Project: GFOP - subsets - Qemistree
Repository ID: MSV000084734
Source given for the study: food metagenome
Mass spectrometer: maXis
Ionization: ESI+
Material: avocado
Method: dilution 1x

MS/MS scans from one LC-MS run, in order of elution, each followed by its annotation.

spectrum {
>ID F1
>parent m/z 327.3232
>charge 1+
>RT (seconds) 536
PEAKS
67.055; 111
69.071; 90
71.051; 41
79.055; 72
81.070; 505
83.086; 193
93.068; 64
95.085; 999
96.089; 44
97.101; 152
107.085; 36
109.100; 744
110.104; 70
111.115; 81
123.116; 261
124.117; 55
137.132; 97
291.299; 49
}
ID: C21H43O2+; most likely C21H42O2 as [M+H]+. No structure assigned. Estimated probability 0.85.
Chance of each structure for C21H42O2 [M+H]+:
  henicos-12-ene-1,2-diol, CCCCCCCCC=CCCCCCCCCCC(O)CO: 0.07
  10-hydroxyhenicosan-2-one, CCCCCCCCCCCC(O)CCCCCCCC(C)=O: 0.03
  not listed: 0.90

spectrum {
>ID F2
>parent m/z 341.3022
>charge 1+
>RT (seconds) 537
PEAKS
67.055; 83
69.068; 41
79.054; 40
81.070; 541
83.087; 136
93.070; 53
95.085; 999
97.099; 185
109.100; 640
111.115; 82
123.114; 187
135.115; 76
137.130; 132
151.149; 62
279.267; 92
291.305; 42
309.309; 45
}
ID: The ion is C21H41O3+. Estimated probability 1.00.
Chance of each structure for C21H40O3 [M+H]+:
  (2-heptadec-8-enyl-1,3-dioxolan-4-yl)methanol, CCCCCCCCC=CCCCCCCCC1OCC(CO)O1: 0.14
  not listed: 0.86

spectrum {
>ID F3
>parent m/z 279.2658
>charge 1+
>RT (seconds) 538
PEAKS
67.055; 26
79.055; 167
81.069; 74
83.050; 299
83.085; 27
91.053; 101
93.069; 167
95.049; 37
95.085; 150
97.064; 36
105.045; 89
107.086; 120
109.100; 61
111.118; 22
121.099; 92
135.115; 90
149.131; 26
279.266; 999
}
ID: The ion is C19H35O+. Estimated probability 1.00.

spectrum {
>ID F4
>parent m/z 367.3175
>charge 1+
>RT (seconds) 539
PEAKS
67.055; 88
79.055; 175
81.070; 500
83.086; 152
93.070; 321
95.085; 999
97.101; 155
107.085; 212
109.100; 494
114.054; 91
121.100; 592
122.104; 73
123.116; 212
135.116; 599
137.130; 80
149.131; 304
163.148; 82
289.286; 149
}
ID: The ion is C23H43O3+. Estimated probability 0.99.

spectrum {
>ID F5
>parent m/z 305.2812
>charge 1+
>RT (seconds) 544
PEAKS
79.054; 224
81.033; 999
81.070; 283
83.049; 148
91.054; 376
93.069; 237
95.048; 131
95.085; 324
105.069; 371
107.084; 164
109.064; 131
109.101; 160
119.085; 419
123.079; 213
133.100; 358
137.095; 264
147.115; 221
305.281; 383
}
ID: The ion is C21H37O+. Estimated probability 1.00.

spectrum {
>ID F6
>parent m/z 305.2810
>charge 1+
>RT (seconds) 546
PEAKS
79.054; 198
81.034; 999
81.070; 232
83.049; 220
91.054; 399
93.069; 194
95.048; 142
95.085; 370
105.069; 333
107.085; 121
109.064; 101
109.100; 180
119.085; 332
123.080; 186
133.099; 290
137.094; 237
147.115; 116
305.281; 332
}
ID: The ion is C21H37O+. Estimated probability 1.00.

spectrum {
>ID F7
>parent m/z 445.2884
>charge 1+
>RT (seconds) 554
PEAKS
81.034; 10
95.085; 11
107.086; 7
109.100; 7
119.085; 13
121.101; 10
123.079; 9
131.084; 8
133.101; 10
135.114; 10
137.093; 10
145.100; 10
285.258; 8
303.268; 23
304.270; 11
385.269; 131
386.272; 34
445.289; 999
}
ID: C25H42NaO5+; most likely C25H42O5 as [M+Na]+. No structure assigned. Estimated probability 0.97.

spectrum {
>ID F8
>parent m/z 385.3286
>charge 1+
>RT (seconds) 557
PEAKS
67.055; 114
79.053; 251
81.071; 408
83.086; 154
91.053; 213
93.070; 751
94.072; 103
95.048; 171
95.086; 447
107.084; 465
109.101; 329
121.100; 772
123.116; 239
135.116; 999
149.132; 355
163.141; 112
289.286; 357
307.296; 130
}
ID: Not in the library, but it fragments like Avocadene 2-acetate (C=CCCCCCCCCCCCC(O)CC(CO)OC(C)=O) offset by +56.0626 = +C4H8. That gives C23H44O4 ([M+H]+). Probably C4H8 more (longer chain); the site is not known. The scaffold is a hypothesis.

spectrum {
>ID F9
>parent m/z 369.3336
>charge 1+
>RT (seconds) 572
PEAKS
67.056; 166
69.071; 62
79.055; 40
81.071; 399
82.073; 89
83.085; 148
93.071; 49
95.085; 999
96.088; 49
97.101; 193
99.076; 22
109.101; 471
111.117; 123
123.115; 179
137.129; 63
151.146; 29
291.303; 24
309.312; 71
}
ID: The ion is C23H45O3+. Estimated probability 1.00.

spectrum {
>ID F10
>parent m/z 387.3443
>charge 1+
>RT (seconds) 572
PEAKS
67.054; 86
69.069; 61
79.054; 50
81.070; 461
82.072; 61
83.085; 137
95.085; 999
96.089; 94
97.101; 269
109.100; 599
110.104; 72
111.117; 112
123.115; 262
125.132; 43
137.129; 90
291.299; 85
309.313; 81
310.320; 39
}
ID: C23H47O4+; most likely C23H46O4 as [M+H]+. No structure assigned. Class: Fatty Acyls. Estimated probability 0.98.
Chance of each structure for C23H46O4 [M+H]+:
  CCCCCCCCCCCCCCCCCC(O)CC(O)COC(C)=O (in silico): 0.11
  not listed: 0.89

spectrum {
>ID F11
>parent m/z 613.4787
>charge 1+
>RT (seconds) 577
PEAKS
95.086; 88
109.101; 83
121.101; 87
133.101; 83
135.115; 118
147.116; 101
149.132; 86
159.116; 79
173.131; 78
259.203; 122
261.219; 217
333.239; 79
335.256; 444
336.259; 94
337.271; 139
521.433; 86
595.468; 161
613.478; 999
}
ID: C39H65O5+; most likely C39H64O5 as [M+H]+. No structure assigned. Class: Glycerolipids. Estimated probability 0.95.

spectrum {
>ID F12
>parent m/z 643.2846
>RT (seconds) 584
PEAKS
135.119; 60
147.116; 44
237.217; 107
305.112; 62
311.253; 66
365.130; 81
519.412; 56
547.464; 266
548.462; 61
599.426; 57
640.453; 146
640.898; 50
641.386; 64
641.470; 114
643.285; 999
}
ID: No annotation.

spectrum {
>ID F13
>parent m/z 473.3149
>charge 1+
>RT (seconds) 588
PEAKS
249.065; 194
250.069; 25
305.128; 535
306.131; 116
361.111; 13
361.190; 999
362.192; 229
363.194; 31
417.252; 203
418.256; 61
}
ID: C29H46O3P+; most likely C29H45O3P as [M+H]+. No structure assigned. Class: Benzene and substituted derivatives. Estimated probability 0.94.
Chance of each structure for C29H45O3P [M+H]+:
  CC(C)(C)c1ccc(OP(C)(=O)Oc2ccc(C(C)(C)C)cc2C(C)(C)C)c(C(C)(C)C)c1: 0.25
  bis(2,4-ditert-butylphenyl) methyl phosphite, COP(Oc1ccc(C(C)(C)C)cc1C(C)(C)C)Oc1ccc(C(C)(C)C)cc1C(C)(C)C: 0.14
  Cc1cc(C(C)(C)C)c(OP(O)Oc2ccc(C(C)(C)C)cc2C(C)(C)C)c(C(C)(C)C)c1: 0.11
  not listed: 0.50

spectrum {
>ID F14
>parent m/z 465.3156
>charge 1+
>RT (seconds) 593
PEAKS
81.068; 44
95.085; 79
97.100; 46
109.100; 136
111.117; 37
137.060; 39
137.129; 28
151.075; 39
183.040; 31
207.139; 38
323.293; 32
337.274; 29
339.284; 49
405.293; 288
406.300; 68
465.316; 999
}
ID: C25H46NaO6+; most likely C25H46O6 as [M+Na]+. No structure assigned. Estimated probability 0.95.

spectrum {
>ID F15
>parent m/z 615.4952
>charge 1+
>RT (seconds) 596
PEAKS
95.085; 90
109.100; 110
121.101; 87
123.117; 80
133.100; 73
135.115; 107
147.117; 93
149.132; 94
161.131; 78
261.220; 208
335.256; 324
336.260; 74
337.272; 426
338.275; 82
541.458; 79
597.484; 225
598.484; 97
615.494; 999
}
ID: Best ion formula, uncertain: C39H67O5+.

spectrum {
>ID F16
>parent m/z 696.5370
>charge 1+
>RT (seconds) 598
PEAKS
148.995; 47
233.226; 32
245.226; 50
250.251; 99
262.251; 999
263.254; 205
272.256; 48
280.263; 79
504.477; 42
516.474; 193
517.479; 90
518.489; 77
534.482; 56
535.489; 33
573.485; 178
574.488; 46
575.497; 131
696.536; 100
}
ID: C40H74NO8+; most likely C40H73NO8 as [M+H]+. No structure assigned. Estimated probability 0.96.

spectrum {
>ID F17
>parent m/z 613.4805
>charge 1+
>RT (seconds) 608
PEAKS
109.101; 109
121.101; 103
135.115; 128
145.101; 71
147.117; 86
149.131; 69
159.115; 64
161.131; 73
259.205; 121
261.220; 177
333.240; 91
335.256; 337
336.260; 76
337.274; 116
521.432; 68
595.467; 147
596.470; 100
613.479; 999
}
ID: C39H65O5+; most likely C39H64O5 as [M+H]+. No structure assigned. Estimated probability 0.93.

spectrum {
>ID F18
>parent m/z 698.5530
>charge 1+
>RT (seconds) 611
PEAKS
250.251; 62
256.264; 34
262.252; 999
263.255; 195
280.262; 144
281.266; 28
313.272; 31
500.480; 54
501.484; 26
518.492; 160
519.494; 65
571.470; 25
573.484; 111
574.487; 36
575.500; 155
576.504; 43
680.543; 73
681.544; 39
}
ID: C40H76NO8+; most likely C40H75NO8 as [M+H]+. No structure assigned. Class: Sphingolipids. Estimated probability 0.97.

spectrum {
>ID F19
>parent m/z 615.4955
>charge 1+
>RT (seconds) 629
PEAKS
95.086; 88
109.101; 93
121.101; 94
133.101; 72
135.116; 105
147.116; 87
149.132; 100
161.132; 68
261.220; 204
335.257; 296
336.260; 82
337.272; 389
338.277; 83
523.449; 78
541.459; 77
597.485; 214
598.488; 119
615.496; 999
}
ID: Best ion formula, uncertain: C39H67O5+.

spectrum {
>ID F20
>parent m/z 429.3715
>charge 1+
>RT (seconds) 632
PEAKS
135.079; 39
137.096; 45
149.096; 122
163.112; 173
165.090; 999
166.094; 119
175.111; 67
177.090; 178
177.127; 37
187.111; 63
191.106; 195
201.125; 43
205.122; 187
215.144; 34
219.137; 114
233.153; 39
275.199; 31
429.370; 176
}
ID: The ion is C29H49O2+. Estimated probability 0.99.
Chance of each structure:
  Cc1c(C)c2c(c(C)c1O)C=CC(C)(CCCC(C)CCCC(C)CCCC(C)C)O2 as [M+H]+: 0.12
  Tocopherylquinone, CC1=C(C)C(=O)C(CCC(C)(O)CCCC(C)CCCC(C)CCCC(C)C)=C(C)C1=O as [M+H-H2O]+: 0.09
  Cc1c(C)c2c(c(C)c1O)CCC(C)(CCCC(C)CCCC(C)CCCC(C)(C)O)O2 as [M+H-H2O]+: 0.04
  13-hydroxy-alpha-tocopherol, Cc1c(C)c2c(c(C)c1O)CCC(C)(CCCC(C)CCCC(C)CCCC(C)CO)O2 as [M+H-H2O]+: 0.03
  not listed: 0.72

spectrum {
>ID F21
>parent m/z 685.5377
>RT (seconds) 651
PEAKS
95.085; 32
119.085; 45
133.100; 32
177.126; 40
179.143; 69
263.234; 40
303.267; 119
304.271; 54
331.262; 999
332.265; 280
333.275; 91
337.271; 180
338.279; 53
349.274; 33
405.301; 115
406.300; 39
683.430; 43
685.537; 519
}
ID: Unassigned.

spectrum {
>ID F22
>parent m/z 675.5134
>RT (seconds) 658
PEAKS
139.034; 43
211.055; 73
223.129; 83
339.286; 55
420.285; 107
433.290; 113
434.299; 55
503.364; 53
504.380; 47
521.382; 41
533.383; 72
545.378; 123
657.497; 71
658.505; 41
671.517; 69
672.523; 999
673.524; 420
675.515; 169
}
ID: Unassigned.

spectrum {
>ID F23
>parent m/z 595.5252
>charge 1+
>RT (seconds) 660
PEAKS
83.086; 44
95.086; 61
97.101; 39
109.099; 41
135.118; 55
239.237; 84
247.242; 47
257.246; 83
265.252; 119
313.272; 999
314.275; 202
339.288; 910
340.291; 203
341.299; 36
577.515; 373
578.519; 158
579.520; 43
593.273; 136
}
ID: Best ion formula, uncertain: C37H71O5+.

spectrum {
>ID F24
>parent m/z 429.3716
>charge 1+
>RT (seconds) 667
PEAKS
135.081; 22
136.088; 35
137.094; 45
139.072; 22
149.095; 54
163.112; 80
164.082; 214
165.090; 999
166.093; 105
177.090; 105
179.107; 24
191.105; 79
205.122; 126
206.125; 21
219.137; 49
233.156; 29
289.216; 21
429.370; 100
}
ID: C29H49O2+; most likely C29H48O2 as [M+H]+. No structure assigned. Class: Prenol lipids. Estimated probability 0.74.
Chance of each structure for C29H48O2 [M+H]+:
  C=C(C)CCCC(C)CCCC(C)CCCC1(C)CCc2c(C)c(O)c(C)c(C)c2O1: 0.30
  C=C(C)C(CCC(C)CCCC(C)C)CCC1(C)CCc2c(C)c(O)c(C)c(C)c2O1: 0.03
  not listed: 0.67

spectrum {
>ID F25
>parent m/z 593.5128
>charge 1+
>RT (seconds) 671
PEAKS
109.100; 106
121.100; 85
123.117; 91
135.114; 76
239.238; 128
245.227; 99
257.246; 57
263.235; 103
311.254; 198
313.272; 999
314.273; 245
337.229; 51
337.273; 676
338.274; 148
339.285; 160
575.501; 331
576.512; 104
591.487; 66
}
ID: C37H69O5+; most likely C37H68O5 as [M+H]+. No structure assigned. Class: Glycerolipids. Estimated probability 0.98.

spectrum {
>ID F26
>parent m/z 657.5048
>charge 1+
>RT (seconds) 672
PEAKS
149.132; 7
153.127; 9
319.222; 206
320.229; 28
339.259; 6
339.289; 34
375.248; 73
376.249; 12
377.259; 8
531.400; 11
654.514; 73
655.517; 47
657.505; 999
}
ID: C39H70NaO6+; most likely C39H70O6 as [M+Na]+. No structure assigned. Class: Glycerolipids. Estimated probability 0.95.

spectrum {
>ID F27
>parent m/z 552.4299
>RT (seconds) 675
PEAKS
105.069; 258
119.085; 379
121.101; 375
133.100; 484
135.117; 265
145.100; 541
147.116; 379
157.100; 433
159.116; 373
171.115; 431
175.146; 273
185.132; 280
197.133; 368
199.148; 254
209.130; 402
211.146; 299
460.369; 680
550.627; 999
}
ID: Not annotated.

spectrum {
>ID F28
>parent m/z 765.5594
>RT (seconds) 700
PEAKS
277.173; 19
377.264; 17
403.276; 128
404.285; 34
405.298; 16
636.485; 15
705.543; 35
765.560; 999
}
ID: Unassigned.

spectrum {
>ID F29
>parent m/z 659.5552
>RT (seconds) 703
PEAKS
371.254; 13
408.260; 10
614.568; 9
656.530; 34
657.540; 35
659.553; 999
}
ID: No confident match or formula.
